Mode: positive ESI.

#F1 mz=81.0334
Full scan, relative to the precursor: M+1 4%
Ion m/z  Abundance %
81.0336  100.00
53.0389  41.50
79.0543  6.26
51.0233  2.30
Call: Ion formula C5H5O+; adduct and structure open. Observed at 37 s. Collision energy 60.
Peaks: 51.0233 = C4H3+ (loss of CH2O); 53.0389 = C4H5+ (loss of CO); 81.0336 = C5H5O+ (precursor)

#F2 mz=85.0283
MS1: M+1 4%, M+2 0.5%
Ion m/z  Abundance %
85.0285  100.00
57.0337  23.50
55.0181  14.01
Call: Ion formula C4H5O2+; adduct and structure open. May be an in-source fragment. Observed at 38 s. Collision energy 60.
Peaks: 55.0181 = C3H3O+ (loss of CH2O); 57.0337 = C3H5O+ (loss of CO); 85.0285 = C4H5O2+ (precursor)

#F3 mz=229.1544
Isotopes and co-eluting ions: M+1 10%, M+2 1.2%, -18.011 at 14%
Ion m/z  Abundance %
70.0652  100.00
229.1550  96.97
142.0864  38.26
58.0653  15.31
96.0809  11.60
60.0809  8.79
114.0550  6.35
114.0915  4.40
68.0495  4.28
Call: Ion formula C11H21N2O3+; adduct and structure open. Observed at 38 s. Collision energy 60.
Candidates for C11H20N2O3 [M]+, with the chance of each: Tmap, CC(C(=O)N1CCCC1C(=O)[O-])[N+](C)(C)C, p=30%; other, p=70%
Peaks: 58.0653 = C3H8N+; 60.0809 = C3H10N+; 68.0495 = C4H6N+; 70.0652 = C4H8N+; 96.0809 = C6H10N+; 114.0550 = C5H8NO2+; 114.0915 = C6H12NO+; 142.0864 = C7H12NO2+ (loss of C4H9NO); 229.1550 = C11H21N2O3+ (precursor)

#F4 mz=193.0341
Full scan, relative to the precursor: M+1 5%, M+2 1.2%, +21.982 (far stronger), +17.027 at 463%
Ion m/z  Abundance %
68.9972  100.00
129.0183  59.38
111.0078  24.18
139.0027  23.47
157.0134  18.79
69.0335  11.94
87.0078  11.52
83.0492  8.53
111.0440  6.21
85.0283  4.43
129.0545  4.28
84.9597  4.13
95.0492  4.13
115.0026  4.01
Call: C6H8O7, [M+H]+: Citric acid or an isomer (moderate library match). C(=O)(O)CC(O)(CC(=O)O)C(=O)O. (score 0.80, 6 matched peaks). Observed at 39 s. Collision energy 60.
Peaks: 68.9972 = C3HO2+; 87.0078 = C3H3O3+; 111.0078 = C5H3O3+ (loss of CH6O4); 115.0026 = C4H3O4+ (loss of C2H6O3); 129.0183 = C5H5O4+ (loss of CH2O2 + H2O)

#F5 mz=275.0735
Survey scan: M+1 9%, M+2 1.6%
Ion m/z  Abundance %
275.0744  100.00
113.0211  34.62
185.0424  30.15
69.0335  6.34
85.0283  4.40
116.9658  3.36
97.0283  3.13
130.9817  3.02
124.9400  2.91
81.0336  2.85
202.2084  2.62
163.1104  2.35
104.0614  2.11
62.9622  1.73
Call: Likely formula C9H16O8 ([M+Na]+, ion C9H16NaO8+). Observed at 41 s. Collision energy 60.
Peaks: 69.0335 = C4H5O+; 81.0336 = C5H5O+; 85.0283 = C4H5O2+; 97.0283 = C5H5O2+; 113.0211 = C3H6NaO3+; 185.0424 = C6H10NaO5+ (loss of C3H6O3); 275.0744 = C9H16NaO8+ (precursor)

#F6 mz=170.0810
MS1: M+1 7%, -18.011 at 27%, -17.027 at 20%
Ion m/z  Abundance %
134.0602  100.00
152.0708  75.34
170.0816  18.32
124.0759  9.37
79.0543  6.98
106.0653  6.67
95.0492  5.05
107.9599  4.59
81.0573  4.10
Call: [M+H]+, C8H11NO3, Cc1ncc(CO)c(CO)c1O, pyridoxine [level 2]. Observed at 42 s. Collision energy 60.
Peaks: 79.0543 = C6H7+ (loss of C2H5NO3); 106.0653 = C7H8N+ (loss of CH2O2 + H2O); 124.0759 = C7H10NO+ (loss of CH2O2); 134.0602 = C8H8NO+ (loss of 2 H2O); 152.0708 = C8H10NO2+ (loss of H2O); 170.0816 = C8H12NO3+ (precursor)

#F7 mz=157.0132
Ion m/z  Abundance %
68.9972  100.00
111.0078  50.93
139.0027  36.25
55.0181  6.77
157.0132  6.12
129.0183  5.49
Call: Ion formula C6H5O5+; adduct and structure open. May be an in-source fragment. Observed at 42 s. Collision energy 60.
Peaks: 55.0181 = C3H3O+; 68.9972 = C3HO2+ (loss of C3H4O3); 111.0078 = C5H3O3+ (loss of CH2O2); 129.0183 = C5H5O4+ (loss of CO); 157.0132 = C6H5O5+ (precursor)

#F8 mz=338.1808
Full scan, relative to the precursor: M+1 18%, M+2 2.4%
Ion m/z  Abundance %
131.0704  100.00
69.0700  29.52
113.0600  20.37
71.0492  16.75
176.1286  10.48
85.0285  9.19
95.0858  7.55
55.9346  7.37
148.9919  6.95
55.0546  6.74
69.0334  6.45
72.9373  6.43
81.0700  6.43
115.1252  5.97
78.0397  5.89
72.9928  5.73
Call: Best ion formula, uncertain: C14H28NO8+. Observed at 43 s. Collision energy 60.
Peaks: 55.0546 = C4H7+; 69.0334 = C4H5O+; 69.0700 = C5H9+; 71.0492 = C4H7O+; 72.9928 = C2HO3+; 81.0700 = C6H9+; 85.0285 = C4H5O2+; 95.0858 = C7H11+; 113.0600 = C6H9O2+; 131.0704 = C6H11O3+; 176.1286 = C8H18NO3+

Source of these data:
Species: Cormus domestica
Acquired on: Thermo Q Exactive Orbitrap
Study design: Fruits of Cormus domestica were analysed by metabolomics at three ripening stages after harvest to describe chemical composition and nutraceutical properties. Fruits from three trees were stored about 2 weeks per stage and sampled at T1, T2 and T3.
Extract: ethanol:water 4:1
Time: T3 (ripening stage 3)
Method: positive mode, data-dependent top5 MS2
Material: fruit
Sample: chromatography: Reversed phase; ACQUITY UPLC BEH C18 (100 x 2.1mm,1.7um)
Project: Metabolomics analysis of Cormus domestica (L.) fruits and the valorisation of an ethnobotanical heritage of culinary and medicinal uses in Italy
